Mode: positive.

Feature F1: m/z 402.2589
56.0504 ... 39, 70.0690 ... 46, 72.0821 ... 75, 84.0822 ... 179, 86.0978 ... 297, 98.0991 ... 66, 120.0777 ... 30, 130.0868 ... 999 = C6H12NO2+, 144.1023 ... 955 = C7H14NO2+, 144.1681 ... 27, 185.1274 ... 45 = C9H17N2O2+, 191.0751 ... 23, 200.1266 ... 106, 200.1400 ... 31, 203.0777 ... 24, 210.1143 ... 24, 212.0714 ... 32, 225.1437 ... 108 = C8H21N2O5+, 228.1195 ... 92 = C6H18N3O6+, 231.1604 ... 59 = C12H23O4+, 240.0707 ... 26, 243.1714 ... 313 = C12H23N2O3+, 245.1858 ... 108 = C12H25N2O3+, 252.1370 ... 35, 255.0598 ... 71, 257.1811 ... 237, 257.1954 ... 97, 271.1590 ... 96, 271.1762 ... 27, 284.0910 ... 37, 285.1765 ... 56, 299.1731 ... 29, 384.1305 ... 33, 384.1863 ... 49, 384.2066 ... 65, 384.2605 ... 65
Interpretation: Likely formula C19H35N3O6 ([M+H]+, ion C19H36N3O6+). Retention 11.4 min.

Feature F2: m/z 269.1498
56.0550 ... 22, 60.0472 ... 25, 69.0734 ... 21, 70.0675 ... 486, 88.0408 ... 43, 97.0638 ... 32, 98.0598 ... 21, 98.0974 ... 111 = C6H12N+, 139.0867 ... 999 = C7H11N2O+, 144.1021 ... 827 = C7H14NO2+, 166.1214 ... 26, 167.0824 ... 294 = C8H11N2O2+, 223.1443 ... 233 = C12H19N2O2+ loss of CH2O2, 241.1535 ... 43 = C12H21N2O3+ loss of CO, 251.1386 ... 43 = C13H19N2O3+ loss of H2O, 269.1500 ... 149 = C13H21N2O4+ precursor
Interpretation: Likely formula C13H20N2O4 ([M+H]+, ion C13H21N2O4+). Class: Carboxylic acids and derivatives. Retention 11.4 min.

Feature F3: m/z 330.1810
72.0843 ... 50, 77.0373 ... 34, 82.0672 ... 27, 86.0989 ... 32, 98.9821 ... 29, 99.0915 ... 68 = C5H11N2+, 103.0485 ... 30, 127.0851 ... 61, 129.0704 ... 100 = C10H9+, 130.0540 ... 45, 130.0715 ... 39, 143.0729 ... 485 = C10H9N+•, 144.0767 ... 106, 151.0811 ... 60, 154.0659 ... 37, 155.0748 ... 196, 156.0752 ... 37, 158.0964 ... 999 = C11H12N+, 166.0600 ... 63, 167.0701 ... 222 = C9H11O3+, 168.0815 ... 204 = C12H10N+, 170.0580 ... 51, 170.0941 ... 153, 173.0891 ... 97, 184.0778 ... 140, 185.1044 ... 180, 187.1246 ... 54, 196.0696 ... 103, 196.0797 ... 41, 212.0794 ... 72, 214.0364 ... 57, 266.0862 ... 32, 284.1788 ... 33, 312.1155 ... 52, 313.1542 ... 165 = C18H21N2O3+ loss of NH3, 330.1843 ... 382 = C18H24N3O3+ precursor
Interpretation: Likely formula C18H23N3O3 ([M+H]+, ion C18H24N3O3+). Retention 11.4 min.
Structure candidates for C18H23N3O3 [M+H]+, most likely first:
  CC1NC(C(=O)NC(C(=O)O)C(C)C)Cc2c1[nH]c1ccccc21 (in silico): 13%
  not listed: 87%

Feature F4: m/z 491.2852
70.0673 ... 55, 72.0802 ... 29, 84.0483 ... 30, 86.0990 ... 200, 116.0715 ... 141 = C5H10NO2+, 119.0521 ... 41, 136.0748 ... 509, 215.1371 ... 240, 227.0374 ... 170, 229.1556 ... 57 = C11H21N2O3+, 235.1433 ... 213 = C13H19N2O2+, 245.0533 ... 27, 249.1581 ... 757, 261.1392 ... 36, 263.1391 ... 268 = C14H19N2O3+, 273.0426 ... 106, 277.1550 ... 999 = C15H21N2O3+, 294.0766 ... 22, 331.1901 ... 31, 331.2137 ... 23, 376.2232 ... 373 = C20H30N3O4+, 447.1905 ... 50, 473.2506 ... 20, 491.2846 ... 150 = C25H39N4O6+ precursor
Interpretation: Likely formula C25H38N4O6 ([M+H]+, ion C25H39N4O6+). Retention 11.4 min.
Structure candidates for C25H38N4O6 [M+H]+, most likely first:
  CC(C)CC(N)C(=O)NC(Cc1ccc(O)cc1)C(=O)NC(C(=O)N1CCCC1C(=O)O)C(C)C (in silico): 6%
  CC(C)CC(NC(=O)C(N)Cc1ccc(O)cc1)C(=O)NC(C(=O)N1CCCC1C(=O)O)C(C)C (in silico): 3%
  CCC(C)C(N)C(=O)NC(Cc1ccc(O)cc1)C(=O)NC(C(=O)N1CCCC1C(=O)O)C(C)C (in silico): 3%
  not listed: 88%

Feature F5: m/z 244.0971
77.0365 ... 31, 78.0315 ... 43, 105.0682 ... 43, 112.0729 ... 22, 115.0566 ... 53, 127.0575 ... 67, 151.0486 ... 26, 151.0552 ... 120 = C12H7+ loss of C2H7NO3, 152.0606 ... 197, 153.0698 ... 160 = C12H9+ loss of C2H5NO3, 154.0648 ... 74 = C11H8N+ loss of C3H6O3, 164.0391 ... 49, 164.0468 ... 27, 165.0512 ... 117, 165.0704 ... 72 = C13H9+ loss of CH5NO3, 167.0707 ... 171 = C9H11O3+ loss of C5H3N, 167.0803 ... 63, 178.0676 ... 126, 179.0703 ... 37, 180.0804 ... 392 = C13H10N+ loss of CH2O2 + H2O, 181.0885 ... 84, 182.0923 ... 47, 211.0660 ... 344, 224.0660 ... 63, 224.0785 ... 21, 226.0851 ... 999 = C14H12NO2+ loss of H2O
Interpretation: Likely formula C14H13NO3 ([M+H]+, ion C14H14NO3+). Retention 11.4 min.

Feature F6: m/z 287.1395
53.0418 ... 80, 55.0242 ... 65, 55.0582 ... 98, 68.0501 ... 54 = C4H6N+, 68.0550 ... 54, 70.0658 ... 28, 72.0805 ... 177 = C4H10N+, 78.0411 ... 29, 79.0546 ... 39, 80.0501 ... 597 = C5H6N+, 81.0680 ... 59, 92.0511 ... 21, 94.0625 ... 43, 95.9685 ... 22, 96.0470 ... 54, 106.0662 ... 34, 107.0697 ... 23, 108.0448 ... 999 = C6H6NO+, 122.1009 ... 364, 129.0712 ... 150, 132.0845 ... 177, 134.0989 ... 102, 138.0565 ... 39, 142.0736 ... 79, 142.0896 ... 52, 144.0858 ... 145, 145.0751 ... 26, 150.0906 ... 377 = C9H12NO+, 162.0876 ... 84, 168.0840 ... 86, 171.0943 ... 29, 173.1105 ... 87, 201.1444 ... 62, 259.1372 ... 283
Interpretation: Likely formula C16H18N2O3 ([M+H]+, ion C16H19N2O3+). Retention 11.4 min.

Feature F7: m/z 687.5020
86.0977 ... 124 = C5H12N+, 144.1043 ... 25, 185.1640 ... 601, 209.0970 ... 27, 213.1596 ... 838 = C11H21N2O2+, 217.1315 ... 30, 231.1710 ... 144 = C11H23N2O3+, 343.2398 ... 23, 344.2549 ... 999 = C17H34N3O4+, 479.2159 ... 51, 540.2458 ... 36, 669.2955 ... 24, 687.4991 ... 36 = C34H67N6O8+ precursor
Interpretation: The ion is C34H67N6O8+. Retention 11.5 min.

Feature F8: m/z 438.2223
58.0661 ... 20, 86.0622 ... 280, 86.0976 ... 208 = C5H12N+, 120.0789 ... 38, 131.0804 ... 23, 132.0660 ... 456 = C5H10NO3+, 136.0785 ... 29, 142.0462 ... 38, 159.0766 ... 61 = C6H11N2O3+, 199.1413 ... 31, 227.1396 ... 85 = C11H19N2O3+, 245.1506 ... 999 = C11H21N2O4+, 249.1131 ... 45 = C14H17O4+, 255.1348 ... 48 = C12H19N2O4+, 256.0854 ... 21, 258.0981 ... 43 = C11H16NO6+, 273.1455 ... 190 = C12H21N2O5+, 279.1744 ... 22, 348.1691 ... 28, 364.1330 ... 26, 367.1775 ... 38, 380.1924 ... 26, 420.1284 ... 21, 438.2233 ... 358 = C21H32N3O7+ precursor
Interpretation: Likely formula C21H31N3O7 ([M+H]+, ion C21H32N3O7+). Retention 11.5 min.

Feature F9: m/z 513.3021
69.0708 ... 28, 86.0969 ... 190 = C5H12N+, 116.0673 ... 20, 127.0507 ... 128 = C5H7N2O2+, 144.0726 ... 45, 155.0443 ... 112, 172.0715 ... 504 = C6H10N3O3+, 195.1140 ... 26, 201.1188 ... 21, 229.1431 ... 34, 229.1560 ... 82 = C11H21N2O3+, 240.1334 ... 102, 257.1592 ... 459, 273.1402 ... 25, 281.0593 ... 74, 283.0964 ... 38, 285.1559 ... 999 = C12H21N4O4+, 305.0937 ... 26, 320.1529 ... 20, 352.1047 ... 28, 353.0746 ... 28, 353.2078 ... 21, 353.2228 ... 92, 366.1367 ... 29, 370.2423 ... 216, 381.1451 ... 51, 381.2003 ... 55 = C19H29N2O6+, 396.9793 ... 45, 398.2386 ... 689 = C18H32N5O5+, 416.1747 ... 23, 467.2139 ... 24, 469.1674 ... 24
Interpretation: Likely formula C23H40N6O7 ([M+H]+, ion C23H41N6O7+). Retention 11.5 min.

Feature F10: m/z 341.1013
163.0518 ... 65, 165.0680 ... 433, 168.0559 ... 88, 176.0629 ... 134 = C14H8+•, 181.0653 ... 62 = C13H9O+, 182.0694 ... 60, 189.0694 ... 70 = C15H9+, 192.0564 ... 139 = C14H8O+•, 193.0633 ... 72, 194.0719 ... 735 = C14H10O+•, 205.0641 ... 277 = C15H9O+, 219.0814 ... 71 = C16H11O+, 220.0545 ... 232, 221.0634 ... 120, 222.0674 ... 480 = C15H10O2+•, 223.0751 ... 128 = C15H11O2+, 233.0568 ... 78, 234.0691 ... 212 = C16H10O2+•, 235.0765 ... 232 = C16H11O2+, 237.0560 ... 61 = C15H9O3+, 237.0918 ... 699 = C16H13O2+, 239.0720 ... 155 = C15H11O3+, 247.0743 ... 94 = C17H11O2+ loss of C2H6O4, 248.0471 ... 130, 250.0647 ... 260, 263.0661 ... 155, 265.0429 ... 68, 265.0864 ... 999 = C17H13O3+ loss of C2H4O3, 267.0623 ... 73, 282.0926 ... 122, 291.0630 ... 213, 297.1137 ... 267 = C18H17O4+ loss of CO2, 308.0710 ... 110, 309.0814 ... 87, 323.0882 ... 266, 341.0963 ... 95
Interpretation: Likely formula C19H16O6 ([M+H]+, ion C19H17O6+). Retention 11.5 min.

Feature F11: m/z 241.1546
55.0572 ... 34, 56.0528 ... 138, 67.0577 ... 189, 70.0699 ... 173, 81.0334 ... 124 = C5H5O+, 82.0652 ... 999 = C5H8N+, 86.0981 ... 43, 91.0535 ... 176 = C7H7+, 93.0674 ... 178, 127.0694 ... 104, 127.0892 ... 156, 153.1499 ... 57, 168.0949 ... 358, 169.0689 ... 120, 173.1102 ... 91, 195.1492 ... 257 = C11H19N2O+ loss of CH2O2
Interpretation: The ion is C12H21N2O3+. Retention 11.5 min.

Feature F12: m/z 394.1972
69.0720 ... 123, 72.0849 ... 42, 76.0409 ... 63, 86.0961 ... 25, 98.0970 ... 152 = C6H12N+, 119.0497 ... 60 = C8H7O+, 120.0794 ... 102, 136.0760 ... 179 = C8H10NO+, 144.0785 ... 28, 144.1024 ... 999 = C7H14NO2+, 146.0584 ... 47, 166.0858 ... 111 = C9H12NO2+, 177.1021 ... 41 = C10H13N2O+, 178.0916 ... 38, 193.0317 ... 26, 200.1433 ... 62 = C14H18N+, 201.1311 ... 43, 201.1465 ... 27, 206.0883 ... 22, 223.1048 ... 34, 229.1135 ... 69, 235.1435 ... 178 = C13H19N2O2+, 241.0873 ... 24, 247.1222 ... 45 = C17H15N2+, 263.1305 ... 43, 267.0677 ... 25, 294.1013 ... 26, 302.1927 ... 53, 348.1959 ... 36, 376.0948 ... 30, 376.1823 ... 92
Interpretation: Likely formula C19H27N3O6 ([M+H]+, ion C19H28N3O6+). Retention 11.6 min.

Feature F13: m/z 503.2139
56.0523 ... 23, 70.0667 ... 341, 84.0449 ... 118 = C4H6NO+, 102.0524 ... 26, 103.0548 ... 34, 116.0711 ... 763 = C5H10NO2+, 117.0734 ... 40, 120.0814 ... 999 = C8H10N+, 121.0731 ... 23, 121.0810 ... 44, 129.0603 ... 26, 146.0806 ... 31, 170.0605 ... 47 = C11H8NO+, 176.0848 ... 55, 195.0709 ... 115, 213.0855 ... 68, 215.0737 ... 91, 223.0724 ... 23, 231.1140 ... 63 = C13H15N2O2+, 240.0904 ... 140 = C14H12N2O2+•, 241.0875 ... 92 = C15H13O3+, 259.0907 ... 33, 263.1372 ... 416, 263.1770 ... 125 = C15H23N2O2+, 264.1357 ... 159 = C13H18N3O3+, 283.1353 ... 35, 292.1081 ... 35, 317.1094 ... 28, 343.1515 ... 29, 360.1672 ... 103 = C16H26NO8+, 363.0818 ... 29, 388.1382 ... 30, 388.1610 ... 122, 441.2238 ... 43, 468.0732 ... 33, 485.2205 ... 114
Interpretation: Likely formula C24H30N4O8 ([M+H]+, ion C24H31N4O8+). Class: Polypeptides. Retention 11.6 min.
Structure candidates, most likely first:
  O=C(O)CCC(NC(=O)C1CCC(=O)N1)C(=O)NC(Cc1ccccc1)C(=O)N1CCCC1C(=O)O as [M+H]+ (in silico): 14%
  NC(CCC(=O)O)C(=O)NC(CCC(=O)O)C(=O)NC(Cc1ccccc1)C(=O)N1CCCC1C(=O)O as [M+H-H2O]+ (in silico): 4%
  not listed: 82%

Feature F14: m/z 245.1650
70.0673 ... 68, 77.0392 ... 42 = C6H5+, 86.0976 ... 21, 91.0539 ... 27, 98.0609 ... 26, 103.0553 ... 29, 104.0515 ... 53, 115.0549 ... 171 = C9H7+, 116.0486 ... 66 = C8H6N+, 117.0578 ... 180 = C8H7N+•, 118.0653 ... 80 = C8H8N+, 120.0816 ... 89 = C8H10N+, 130.0639 ... 48, 131.0750 ... 25, 132.0444 ... 344 = C8H6NO+, 132.0804 ... 424 = C9H10N+, 140.0466 ... 46, 140.0529 ... 38, 142.0646 ... 396 = C10H8N+, 154.0770 ... 95, 160.0752 ... 999 = C10H10NO+ loss of C5H11N, 172.1113 ... 29, 228.1348 ... 46, 245.1644 ... 639 = C15H21N2O+ precursor
Interpretation: Likely formula C15H20N2O ([M+H]+, ion C15H21N2O+). Retention 11.6 min.
Structure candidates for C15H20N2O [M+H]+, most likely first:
  2'-(2-methylpropyl)spiro[1H-indole-3,3'-pyrrolidine]-2-one, CC(C)CC1NCCC12C(=O)Nc1ccccc12 (in silico): 8%
  2'-tert-butylspiro[1H-indole-3,3'-pyrrolidine]-2-one, CC(C)(C)C1NCCC12C(=O)Nc1ccccc12: 6%
  not listed: 86%

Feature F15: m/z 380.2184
55.0594 ... 31, 72.0850 ... 26, 81.0369 ... 20, 86.0972 ... 55 = C5H12N+, 88.0358 ... 21, 96.0455 ... 126 = C5H6NO+, 98.1005 ... 24, 108.0432 ... 55, 108.0848 ... 34, 136.0387 ... 279 = C7H6NO2+, 140.1119 ... 21, 144.1007 ... 139, 154.0866 ... 65 = C8H12NO2+, 154.1626 ... 68, 164.1211 ... 25, 168.1050 ... 23, 173.0735 ... 35, 178.0859 ... 23, 196.0710 ... 25, 200.1680 ... 65, 221.0764 ... 89, 221.1273 ... 986 = C12H17N2O2+, 230.1145 ... 83 = C9H16N3O4+, 235.1336 ... 20, 239.1776 ... 34, 249.1262 ... 73, 267.1364 ... 242, 267.1647 ... 36, 285.1652 ... 44, 285.1822 ... 74 = C14H25N2O4+ loss of C5H5NO, 362.2353 ... 25, 380.2190 ... 999 = C19H30N3O5+ precursor
Interpretation: The ion is C19H30N3O5+. Retention 11.6 min.

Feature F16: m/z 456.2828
70.0676 ... 38, 86.0981 ... 195, 116.0725 ... 41, 138.0863 ... 28, 138.0990 ... 21, 141.1013 ... 112, 155.1185 ... 185 = C8H15N2O+, 166.0855 ... 23, 166.1173 ... 38, 183.1123 ... 201 = C9H15N2O2+, 184.1333 ... 64 = C10H18NO2+, 200.1397 ... 999 = C9H18N3O2+, 205.1043 ... 21, 212.1234 ... 32, 227.0944 ... 60, 228.1330 ... 727 = C10H18N3O3+, 229.1510 ... 196, 282.1822 ... 73 = C14H24N3O3+, 287.1421 ... 25, 295.1259 ... 25, 296.2009 ... 25, 313.2228 ... 71 = C15H29N4O3+, 323.1479 ... 26, 323.2037 ... 33, 324.1965 ... 81, 341.1583 ... 27, 341.2136 ... 425, 392.1417 ... 29, 420.1480 ... 22, 438.1407 ... 61, 438.1933 ... 53
Interpretation: Likely formula C21H37N5O6 ([M+H]+, ion C21H38N5O6+). Retention 11.7 min.

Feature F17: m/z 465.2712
70.0670 ... 165, 98.0607 ... 35, 116.0691 ... 78, 126.0543 ... 55 = C6H8NO2+, 162.1047 ... 34, 191.1246 ... 23, 195.1097 ... 82 = C5H15N4O4+, 212.1241 ... 39, 213.1203 ... 439 = C5H17N4O5+, 242.0875 ... 21, 244.0722 ... 21, 253.1546 ... 21, 255.0967 ... 48 = C11H15N2O5+, 279.1635 ... 34, 288.0865 ... 23, 309.1952 ... 35, 310.1763 ... 999 = C15H24N3O4+, 368.1643 ... 26, 407.1104 ... 27, 429.1620 ... 49, 435.2205 ... 49, 447.1828 ... 21, 447.2188 ... 43
Interpretation: Likely formula C23H36N4O6 ([M+H]+, ion C23H37N4O6+). Class: Polypeptides. Retention 11.7 min.

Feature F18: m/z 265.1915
109.0767 ... 60 = C6H9N2+, 110.0835 ... 48, 122.0865 ... 12, 134.0956 ... 13, 135.0921 ... 93 = C8H11N2+, 136.1010 ... 13, 147.0936 ... 14, 149.1070 ... 317 = C9H13N2+, 150.1159 ... 227 = C9H14N2+•, 151.1230 ... 610 = C9H15N2+, 163.1227 ... 27 = C10H15N2+, 177.1393 ... 47 = C11H17N2+ loss of C4H8O2, 221.2031 ... 16, 265.1915 ... 999 = C15H25N2O2+ precursor
Interpretation: The ion is C15H25N2O2+. Retention 11.7 min.

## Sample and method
Source given for the study: vinegar
Acquired on: Agilent 5977B,  TripleTOF5600
Material: commercial vinegar
Study: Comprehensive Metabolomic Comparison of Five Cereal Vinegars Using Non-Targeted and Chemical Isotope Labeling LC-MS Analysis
